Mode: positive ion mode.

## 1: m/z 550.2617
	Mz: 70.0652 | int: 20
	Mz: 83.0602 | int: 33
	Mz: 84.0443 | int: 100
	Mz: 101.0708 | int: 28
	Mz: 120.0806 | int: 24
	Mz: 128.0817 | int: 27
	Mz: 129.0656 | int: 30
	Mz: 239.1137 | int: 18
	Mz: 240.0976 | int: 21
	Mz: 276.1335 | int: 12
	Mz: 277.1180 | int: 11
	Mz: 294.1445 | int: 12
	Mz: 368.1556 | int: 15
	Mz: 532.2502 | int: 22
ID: Ion C24H36N7O8+, likely [M+H]+ of C24H35N7O8; structure open. Likely class: Polypeptides. Estimated probability 0.95. tR 2.0 min.
Annotated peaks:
  70.0652 = C4H8N+
  83.0602 = C4H7N2+
  84.0443 = C4H6NO+
  101.0708 = C4H9N2O+
  120.0806 = C8H10N+
  128.0817 = C5H10N3O+
  129.0656 = C5H9N2O2+
  239.1137 = C10H15N4O3+
  240.0976 = C10H14N3O4+
  276.1335 = C14H18N3O3+
  277.1180 = C14H17N2O4+
  294.1445 = C14H20N3O4+
  368.1556 = C15H22N5O6+ (C9H14N2O2 lost)
  532.2502 = C24H34N7O7+ (H2O lost)
Structure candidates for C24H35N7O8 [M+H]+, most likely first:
  NC(=O)CCC(N)C(=O)NC(CCC(N)=O)C(=O)NC(CCC(N)=O)C(=O)NC(Cc1ccccc1)C(=O)O (in silico) 0.22
  other 0.78

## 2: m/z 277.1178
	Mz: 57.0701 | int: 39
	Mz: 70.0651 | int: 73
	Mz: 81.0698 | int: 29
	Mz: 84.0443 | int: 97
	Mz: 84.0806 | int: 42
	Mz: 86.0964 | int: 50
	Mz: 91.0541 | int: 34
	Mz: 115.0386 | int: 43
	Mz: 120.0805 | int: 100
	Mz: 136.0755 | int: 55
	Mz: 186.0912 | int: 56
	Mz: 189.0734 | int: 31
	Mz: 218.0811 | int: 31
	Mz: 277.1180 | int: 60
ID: Tentative composition C14H17N2O4+. Estimated probability 0.80. tR 1.6 min.
Annotated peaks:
  57.0701 = C4H9+
  70.0651 = C4H8N+
  81.0698 = C6H9+ (C8H8N2O4 lost)
  84.0443 = C4H6NO+ (C10H11NO3 lost)
  84.0806 = C5H10N+ (C9H7NO4 lost)
  86.0964 = C5H12N+ (C9H5NO4 lost)
  91.0541 = C7H7+ (C7H10N2O4 lost)
  115.0386 = C5H7O3+ (C9H10N2O lost)
  120.0805 = C8H10N+ (C6H7NO4 lost)
  136.0755 = C8H10NO+ (C6H7NO3 lost)
  186.0912 = C12H12NO+ (C2H5NO3 lost)
  218.0811 = C12H12NO3+ (C2H5NO lost)
  277.1180 = C14H17N2O4+ precursor

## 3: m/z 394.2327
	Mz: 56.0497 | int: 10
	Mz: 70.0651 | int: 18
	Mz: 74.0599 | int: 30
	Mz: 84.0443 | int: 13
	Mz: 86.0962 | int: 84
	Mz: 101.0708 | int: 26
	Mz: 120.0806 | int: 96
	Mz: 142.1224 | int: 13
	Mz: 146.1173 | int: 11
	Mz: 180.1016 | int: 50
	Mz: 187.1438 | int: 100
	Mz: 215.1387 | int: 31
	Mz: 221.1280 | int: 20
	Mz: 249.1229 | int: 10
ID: Ion C20H32N3O5+, likely [M+H]+ of C20H31N3O5; structure open. Likely class: Polypeptides. Estimated probability 0.96. tR 2.4 min.
Annotated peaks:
  56.0497 = C3H6N+
  70.0651 = C4H8N+
  74.0599 = C3H8NO+
  84.0443 = C4H6NO+
  86.0962 = C5H12N+
  101.0708 = C4H9N2O+
  120.0806 = C8H10N+
  142.1224 = C8H16NO+
  146.1173 = C7H16NO2+
  180.1016 = C10H14NO2+
  187.1438 = C9H19N2O2+
  215.1387 = C10H19N2O3+ (C10H13NO2 lost)
  221.1280 = C12H17N2O2+ (C8H15NO3 lost)
  249.1229 = C13H17N2O3+ (C7H15NO2 lost)
Structure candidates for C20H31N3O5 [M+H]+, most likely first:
  COC(=O)C(Cc1ccccc1)NC(=O)C(CC(C)C)NC(=O)C(N)C(C)O (in silico) 0.12
  CCC(C)C(NC(=O)C(N)C(C)O)C(=O)NC(Cc1ccccc1)C(=O)OC (in silico) 0.05
  other 0.83

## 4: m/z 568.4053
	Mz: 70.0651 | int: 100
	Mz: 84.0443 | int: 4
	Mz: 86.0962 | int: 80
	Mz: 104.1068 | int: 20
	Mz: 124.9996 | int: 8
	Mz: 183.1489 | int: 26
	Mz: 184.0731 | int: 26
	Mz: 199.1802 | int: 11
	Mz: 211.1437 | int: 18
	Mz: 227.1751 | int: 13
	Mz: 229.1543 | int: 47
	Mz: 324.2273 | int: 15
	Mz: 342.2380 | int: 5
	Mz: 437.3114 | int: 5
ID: Ion C29H54N5O6+, likely [M+H]+ of C29H53N5O6; structure open. Estimated probability 0.93. tR 2.5 min.
Annotated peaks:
  70.0651 = C4H8N+
  84.0443 = C4H6NO+
  86.0962 = C5H12N+
  104.1068 = C5H14NO+
  183.1489 = C10H19N2O+
  199.1802 = C11H23N2O+
  211.1437 = C11H19N2O2+
  227.1751 = C12H23N2O2+
  229.1543 = C11H21N2O3+
  324.2273 = C17H30N3O3+
  342.2380 = C17H32N3O4+
  437.3114 = C23H41N4O4+ (C6H13NO2 lost)

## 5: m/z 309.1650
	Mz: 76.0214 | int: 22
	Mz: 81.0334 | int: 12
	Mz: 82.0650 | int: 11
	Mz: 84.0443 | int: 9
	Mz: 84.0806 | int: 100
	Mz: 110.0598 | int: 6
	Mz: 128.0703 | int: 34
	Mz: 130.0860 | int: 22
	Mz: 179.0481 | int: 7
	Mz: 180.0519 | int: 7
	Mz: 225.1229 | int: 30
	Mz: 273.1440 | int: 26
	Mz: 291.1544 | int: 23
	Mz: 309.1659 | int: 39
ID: [M+H]+ of C12H24N2O7. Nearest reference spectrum fructosyl-lysine, NC(CCCCNCC(=O)C(O)C(O)C(O)CO)C(=O)O; the fit is partial, so an isomer is as likely. Class: Carboxylic acids and derivatives. tR 0.4 min.
Annotated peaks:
  81.0334 = C5H5O+
  82.0650 = C5H8N+
  84.0806 = C5H10N+
  110.0598 = C6H8NO+ (C6H17NO6 lost)
  128.0703 = C6H10NO2+ (C6H15NO5 lost)
  130.0860 = C6H12NO2+ (C6H13NO5 lost)
  225.1229 = C11H17N2O3+ (CH8O4 lost)
  273.1440 = C12H21N2O5+ (2 H2O lost)
  291.1544 = C12H23N2O6+ (H2O lost)
  309.1659 = C12H25N2O7+ precursor

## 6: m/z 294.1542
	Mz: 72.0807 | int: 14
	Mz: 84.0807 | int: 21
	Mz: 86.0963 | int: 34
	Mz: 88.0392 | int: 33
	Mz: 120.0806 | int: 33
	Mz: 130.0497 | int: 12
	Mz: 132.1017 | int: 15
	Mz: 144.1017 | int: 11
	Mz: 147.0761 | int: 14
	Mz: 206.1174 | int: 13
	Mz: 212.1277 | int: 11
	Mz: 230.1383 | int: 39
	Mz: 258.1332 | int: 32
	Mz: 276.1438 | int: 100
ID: Ion C12H24NO7+, likely [M+H]+ of C12H23NO7; structure open. Likely class: Carboxylic acids and derivatives. Estimated probability 0.90. tR 0.5 min.
Annotated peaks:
  72.0807 = C4H10N+
  84.0807 = C5H10N+
  86.0963 = C5H12N+
  88.0392 = C3H6NO2+
  120.0806 = C8H10N+ (C4H14O7 lost)
  130.0497 = C5H8NO3+ (C7H16O4 lost)
  132.1017 = C6H14NO2+ (C6H10O5 lost)
  144.1017 = C7H14NO2+ (C5H10O5 lost)
  212.1277 = C11H18NO3+ (CH6O4 lost)
  230.1383 = C11H20NO4+ (CH2O2 + H2O lost)
  258.1332 = C12H20NO5+ (2 H2O lost)
  276.1438 = C12H22NO6+ (H2O lost)
Structure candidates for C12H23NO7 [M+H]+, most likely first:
  CC(C)CC(NC(C=O)C(O)C(O)C(O)CO)C(=O)O 0.07
  CC(C)CC(NCC(=O)C(O)C(O)C(O)CO)C(=O)O 0.06
  other 0.87

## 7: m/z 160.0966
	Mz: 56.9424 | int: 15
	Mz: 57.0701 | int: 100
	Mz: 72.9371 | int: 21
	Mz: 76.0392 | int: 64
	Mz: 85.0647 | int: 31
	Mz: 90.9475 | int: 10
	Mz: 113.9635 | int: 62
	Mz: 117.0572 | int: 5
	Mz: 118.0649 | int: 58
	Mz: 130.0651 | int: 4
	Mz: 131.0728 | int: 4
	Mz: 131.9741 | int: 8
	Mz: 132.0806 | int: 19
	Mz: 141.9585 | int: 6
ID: Ion C7H14NO3+, likely [M+H]+ of C7H13NO3; structure open. Likely class: Carboxylic acids and derivatives. Estimated probability 0.98. tR 1.2 min.
Annotated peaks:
  57.0701 = C4H9+ (C3H5NO3 lost)
  76.0392 = C2H6NO2+ (C5H8O lost)
  85.0647 = C5H9O+ (C2H5NO2 lost)
Structure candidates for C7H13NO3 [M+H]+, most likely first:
  Gly-C5:0, CCCCC(=O)NCC(=O)O 0.30
  Isovalerylglycine, CC(C)CC(=O)NCC(=O)O 0.15
  2-methylbutyrylglycine, CCC(C)C(=O)NCC(=O)O 0.05
  other 0.50

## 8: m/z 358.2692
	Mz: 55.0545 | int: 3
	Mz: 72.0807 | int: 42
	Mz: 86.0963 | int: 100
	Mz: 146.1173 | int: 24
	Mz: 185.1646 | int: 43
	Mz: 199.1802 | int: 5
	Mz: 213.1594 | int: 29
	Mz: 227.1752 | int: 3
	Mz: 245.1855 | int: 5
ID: Ion C18H36N3O4+, likely [M+H]+ of C18H35N3O4; structure open. Likely class: Polypeptides. Estimated probability 0.99. tR 2.5 min.
Annotated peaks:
  72.0807 = C4H10N+
  86.0963 = C5H12N+
  146.1173 = C7H16NO2+
  185.1646 = C10H21N2O+ (C8H15NO3 lost)
  199.1802 = C11H23N2O+ (C7H13NO3 lost)
  213.1594 = C11H21N2O2+ (C7H15NO2 lost)
  245.1855 = C12H25N2O3+ (C6H11NO lost)

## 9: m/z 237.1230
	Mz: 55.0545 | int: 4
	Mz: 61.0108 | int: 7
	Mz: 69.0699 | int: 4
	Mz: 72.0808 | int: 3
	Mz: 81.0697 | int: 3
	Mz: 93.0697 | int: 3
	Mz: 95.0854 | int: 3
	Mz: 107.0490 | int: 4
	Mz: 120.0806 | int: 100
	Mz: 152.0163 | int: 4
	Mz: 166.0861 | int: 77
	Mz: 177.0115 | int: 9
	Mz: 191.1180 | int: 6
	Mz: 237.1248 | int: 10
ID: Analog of Glycyl-L-phenylalanine (NCC(=O)NC(Cc1ccccc1)C(=O)O); mass difference +14.0157, +CH2. Formula C12H16N2O3, [M+H]+. The scaffold is a hypothesis. tR 1.2 min.
Annotated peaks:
  55.0545 = C4H7+ (C8H10N2O3 lost)
  69.0699 = C5H9+ (C7H8N2O3 lost)
  72.0808 = C4H10N+ (C8H7NO3 lost)
  93.0697 = C7H9+ (C5H8N2O3 lost)
  107.0490 = C7H7O+ (C5H10N2O2 lost)
  120.0806 = C8H10N+ (C4H7NO3 lost)
  166.0861 = C9H12NO2+ (C3H5NO lost)
  191.1180 = C11H15N2O+ (CH2O2 lost)
  237.1248 = C12H17N2O3+ precursor

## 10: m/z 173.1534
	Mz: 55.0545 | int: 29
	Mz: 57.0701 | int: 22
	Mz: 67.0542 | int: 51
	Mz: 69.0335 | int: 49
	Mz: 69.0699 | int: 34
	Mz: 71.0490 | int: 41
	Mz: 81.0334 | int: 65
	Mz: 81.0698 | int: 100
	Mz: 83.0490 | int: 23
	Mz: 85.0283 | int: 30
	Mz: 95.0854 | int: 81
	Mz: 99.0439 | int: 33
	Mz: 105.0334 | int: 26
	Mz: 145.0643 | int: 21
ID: Ion formula C10H21O2+; adduct and structure open. Estimated probability 1.00. tR 0.1 min.
Annotated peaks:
  55.0545 = C4H7+ (C6H14O2 lost)
  57.0701 = C4H9+ (C6H12O2 lost)
  67.0542 = C5H7+ (C5H14O2 lost)
  69.0335 = C4H5O+ (C6H16O lost)
  69.0699 = C5H9+ (C5H12O2 lost)
  71.0490 = C4H7O+ (C6H14O lost)
  81.0698 = C6H9+ (C4H12O2 lost)
  83.0490 = C5H7O+ (C5H14O lost)
  95.0854 = C7H11+ (C3H10O2 lost)

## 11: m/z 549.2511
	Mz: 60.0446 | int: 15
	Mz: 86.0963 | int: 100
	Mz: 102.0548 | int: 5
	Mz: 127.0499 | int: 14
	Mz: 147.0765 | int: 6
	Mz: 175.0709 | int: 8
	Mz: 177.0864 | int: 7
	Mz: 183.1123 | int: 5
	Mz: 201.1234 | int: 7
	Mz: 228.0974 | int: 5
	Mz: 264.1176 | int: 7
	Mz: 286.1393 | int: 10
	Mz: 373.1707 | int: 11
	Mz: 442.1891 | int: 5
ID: Ion C21H37N6O11+, likely [M+H]+ of C21H36N6O11; structure open. Likely class: Polypeptides. Estimated probability 0.99. tR 1.2 min.
Annotated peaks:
  60.0446 = C2H6NO+
  86.0963 = C5H12N+
  102.0548 = C4H8NO2+
  127.0499 = C5H7N2O2+
  147.0765 = C5H11N2O3+
  175.0709 = C6H11N2O4+
  177.0864 = C6H13N2O4+
  183.1123 = C9H15N2O2+
  201.1234 = C9H17N2O3+
  228.0974 = C9H14N3O4+
  264.1176 = C9H18N3O6+
  286.1393 = C12H20N3O5+

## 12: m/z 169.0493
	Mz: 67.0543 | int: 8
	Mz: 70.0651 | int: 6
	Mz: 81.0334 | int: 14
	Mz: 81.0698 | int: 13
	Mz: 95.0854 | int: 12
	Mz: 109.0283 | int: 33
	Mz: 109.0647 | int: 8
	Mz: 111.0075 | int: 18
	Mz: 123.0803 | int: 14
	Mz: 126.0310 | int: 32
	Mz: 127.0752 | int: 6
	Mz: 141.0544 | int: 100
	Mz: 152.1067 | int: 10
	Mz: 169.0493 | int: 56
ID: Ion C8H9O4+, likely [M+H]+ of C8H8O4; structure open. Estimated probability 0.87. tR 2.0 min.
Annotated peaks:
  67.0543 = C5H7+ (C3H2O4 lost)
  81.0334 = C5H5O+ (C3H4O3 lost)
  81.0698 = C6H9+ (C2O4 lost)
  109.0283 = C6H5O2+ (C2H4O2 lost)
  111.0075 = C5H3O3+ (C3H6O lost)
  126.0310 = C6H6O3+•
  141.0544 = C7H9O3+ (CO lost)
  169.0493 = C8H9O4+ precursor
Structure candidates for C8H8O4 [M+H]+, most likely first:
  2,6-Dimethoxyquinone, COC1=CC(=O)C=C(OC)C1=O 0.30
  4,5-dimethoxycyclohexa-3,5-diene-1,2-dione, COC1=CC(=O)C(=O)C=C1OC 0.09
  2,5-Dimethoxy-1,4-benzoquinone, COC1=CC(=O)C(OC)=CC1=O 0.07
  3,5-dimethoxycyclohexa-3,5-diene-1,2-dione, COC1=CC(=O)C(=O)C(OC)=C1 0.06
  other 0.48

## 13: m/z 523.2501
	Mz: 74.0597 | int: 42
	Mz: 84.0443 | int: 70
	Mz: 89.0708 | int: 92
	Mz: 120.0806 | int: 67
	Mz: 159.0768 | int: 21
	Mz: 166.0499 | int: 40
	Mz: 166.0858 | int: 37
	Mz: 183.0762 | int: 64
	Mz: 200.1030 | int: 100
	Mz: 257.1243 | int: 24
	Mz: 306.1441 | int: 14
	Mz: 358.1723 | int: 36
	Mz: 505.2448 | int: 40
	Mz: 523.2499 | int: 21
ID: Ion C23H35N6O8+, likely [M+H]+ of C23H34N6O8; structure open. Likely class: Polypeptides. Estimated probability 0.99. tR 2.0 min.
Annotated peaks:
  74.0597 = C3H8NO+
  84.0443 = C4H6NO+
  89.0708 = C3H9N2O+
  120.0806 = C8H10N+
  159.0768 = C6H11N2O3+
  166.0499 = C8H8NO3+
  166.0858 = C9H12NO2+
  183.0762 = C8H11N2O3+
  200.1030 = C8H14N3O3+
  257.1243 = C10H17N4O4+
  306.1441 = C15H20N3O4+
  358.1723 = C14H24N5O6+ (C9H11NO2 lost)
  523.2499 = C23H35N6O8+ precursor
Structure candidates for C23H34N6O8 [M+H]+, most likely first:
  CC(N)C(=O)NC(CCC(N)=O)C(=O)NCC(=O)NC(C(=O)NC(Cc1ccccc1)C(=O)O)C(C)O (in silico) 0.16
  other 0.84

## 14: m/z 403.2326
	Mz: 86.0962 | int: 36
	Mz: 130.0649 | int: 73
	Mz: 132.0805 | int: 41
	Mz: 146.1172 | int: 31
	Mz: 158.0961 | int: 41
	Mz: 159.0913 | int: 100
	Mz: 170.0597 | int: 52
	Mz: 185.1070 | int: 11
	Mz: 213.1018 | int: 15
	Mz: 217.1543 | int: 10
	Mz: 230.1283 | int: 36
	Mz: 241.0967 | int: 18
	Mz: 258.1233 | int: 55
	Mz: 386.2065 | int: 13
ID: Ion C21H31N4O4+, likely [M+H]+ of C21H30N4O4; structure open. Likely class: Polypeptides. Estimated probability 1.00. tR 2.5 min.
Annotated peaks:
  86.0962 = C5H12N+
  130.0649 = C9H8N+
  132.0805 = C9H10N+
  146.1172 = C7H16NO2+
  158.0961 = C11H12N+
  159.0913 = C10H11N2+
  170.0597 = C11H8NO+
  185.1070 = C12H13N2+
  213.1018 = C13H13N2O+ (C8H18N2O3 lost)
  217.1543 = C10H21N2O3+ (C11H10N2O lost)
  230.1283 = C13H16N3O+ (C8H15NO3 lost)
  241.0967 = C14H13N2O2+ (C7H18N2O2 lost)
  258.1233 = C14H16N3O2+ (C7H15NO2 lost)
  386.2065 = C21H28N3O4+ (NH3 lost)
Structure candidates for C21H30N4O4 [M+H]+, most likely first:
  COC(=O)C(CC(C)C)NC(=O)C(C)NC(=O)C(N)Cc1c[nH]c2ccccc12 0.43
  other 0.57

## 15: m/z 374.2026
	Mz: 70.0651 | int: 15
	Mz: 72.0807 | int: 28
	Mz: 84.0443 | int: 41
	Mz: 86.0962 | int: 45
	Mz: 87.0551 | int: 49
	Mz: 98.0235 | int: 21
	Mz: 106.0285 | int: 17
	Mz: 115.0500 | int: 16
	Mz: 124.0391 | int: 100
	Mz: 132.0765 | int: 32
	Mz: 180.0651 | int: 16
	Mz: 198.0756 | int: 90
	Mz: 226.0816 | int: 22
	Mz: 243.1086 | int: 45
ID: Ion C15H28N5O6+, likely [M+H]+ of C15H27N5O6; structure open. Estimated probability 0.99. tR 0.7 min.
Annotated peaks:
  70.0651 = C4H8N+
  72.0807 = C4H10N+
  84.0443 = C4H6NO+
  86.0962 = C5H12N+
  87.0551 = C3H7N2O+
  98.0235 = C4H4NO2+
  106.0285 = C6H4NO+
  115.0500 = C4H7N2O2+
  124.0391 = C6H6NO2+
  132.0765 = C4H10N3O2+
  180.0651 = C9H10NO3+ (C6H18N4O3 lost)
  198.0756 = C9H12NO4+ (C6H16N4O2 lost)
  226.0816 = C9H12N3O4+ (C6H16N2O2 lost)
  243.1086 = C9H15N4O4+ (C6H13NO2 lost)

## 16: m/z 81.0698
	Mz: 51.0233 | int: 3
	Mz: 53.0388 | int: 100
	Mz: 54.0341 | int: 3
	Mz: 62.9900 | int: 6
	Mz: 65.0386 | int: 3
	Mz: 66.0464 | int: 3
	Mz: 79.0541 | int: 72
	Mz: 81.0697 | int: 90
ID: Ion formula C6H9+; adduct and structure open. Estimated probability 0.99. tR 0.1 min.
Annotated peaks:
  53.0388 = C4H5+ (C2H4 lost)
  81.0697 = C6H9+ precursor

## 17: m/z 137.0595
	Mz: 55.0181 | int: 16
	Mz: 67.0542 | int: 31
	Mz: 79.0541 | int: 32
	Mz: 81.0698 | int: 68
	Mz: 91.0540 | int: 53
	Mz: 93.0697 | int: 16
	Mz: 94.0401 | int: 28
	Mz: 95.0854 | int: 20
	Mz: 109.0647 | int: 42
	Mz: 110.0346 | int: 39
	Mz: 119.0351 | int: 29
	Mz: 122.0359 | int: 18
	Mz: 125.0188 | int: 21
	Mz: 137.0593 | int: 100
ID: Ion formula C8H9O2+; adduct and structure open. May be an in-source fragment. Estimated probability 1.00. tR 1.3 min.
Annotated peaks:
  55.0181 = C3H3O+ (C5H6O lost)
  67.0542 = C5H7+ (C3H2O2 lost)
  79.0541 = C6H7+ (C2H2O2 lost)
  81.0698 = C6H9+ (C2O2 lost)
  91.0540 = C7H7+ (CH2O2 lost)
  93.0697 = C7H9+ (CO2 lost)
  109.0647 = C7H9O+ (CO lost)
  122.0359 = C7H6O2+•
  137.0593 = C8H9O2+ precursor

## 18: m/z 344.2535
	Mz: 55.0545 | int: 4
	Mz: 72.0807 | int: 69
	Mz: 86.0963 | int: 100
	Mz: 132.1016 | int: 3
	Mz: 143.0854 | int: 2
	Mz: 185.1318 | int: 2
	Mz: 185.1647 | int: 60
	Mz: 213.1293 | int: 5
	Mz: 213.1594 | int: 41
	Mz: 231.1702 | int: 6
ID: Ion formula C17H34N3O4+; adduct and structure open. Likely class: Polypeptides. Estimated probability 1.00. tR 2.5 min.
Annotated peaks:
  55.0545 = C4H7+
  72.0807 = C4H10N+
  86.0963 = C5H12N+
  185.1647 = C10H21N2O+ (C7H13NO3 lost)
  213.1594 = C11H21N2O2+ (C6H13NO2 lost)
  231.1702 = C11H23N2O3+ (C6H11NO lost)

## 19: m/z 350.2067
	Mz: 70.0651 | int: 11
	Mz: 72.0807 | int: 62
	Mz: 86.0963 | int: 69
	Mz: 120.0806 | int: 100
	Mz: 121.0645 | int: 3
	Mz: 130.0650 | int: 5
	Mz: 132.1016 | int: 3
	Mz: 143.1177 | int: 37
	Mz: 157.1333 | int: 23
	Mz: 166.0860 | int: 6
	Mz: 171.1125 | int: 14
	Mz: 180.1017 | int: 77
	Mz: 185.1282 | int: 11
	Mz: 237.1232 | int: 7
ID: Ion C18H28N3O4+, likely [M+H]+ of C18H27N3O4; structure open. Estimated probability 0.97. tR 2.4 min.
Annotated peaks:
  70.0651 = C4H8N+
  72.0807 = C4H10N+
  86.0963 = C5H12N+
  120.0806 = C8H10N+
  130.0650 = C9H8N+
  143.1177 = C7H15N2O+
  157.1333 = C8H17N2O+ (C10H11NO3 lost)
  166.0860 = C9H12NO2+ (C9H16N2O2 lost)
  171.1125 = C8H15N2O2+ (C10H13NO2 lost)
  180.1017 = C10H14NO2+ (C8H14N2O2 lost)
  185.1282 = C9H17N2O2+ (C9H11NO2 lost)
  237.1232 = C12H17N2O3+ (C6H11NO lost)

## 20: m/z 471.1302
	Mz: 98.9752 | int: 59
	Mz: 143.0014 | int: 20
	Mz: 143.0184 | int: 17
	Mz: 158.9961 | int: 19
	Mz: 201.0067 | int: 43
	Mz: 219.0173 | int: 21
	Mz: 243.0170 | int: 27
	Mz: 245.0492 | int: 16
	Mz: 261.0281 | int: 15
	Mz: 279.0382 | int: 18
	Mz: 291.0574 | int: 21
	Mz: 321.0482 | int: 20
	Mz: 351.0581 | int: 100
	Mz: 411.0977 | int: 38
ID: No confident match or formula. tR 0.3 min.

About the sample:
Organism or sample type: Mus musculus
Instrument: Q Exactive
Method: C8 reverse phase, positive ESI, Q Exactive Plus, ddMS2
Material: stomach tissue
Data set: Mice GIMap Stomach Positive
Repository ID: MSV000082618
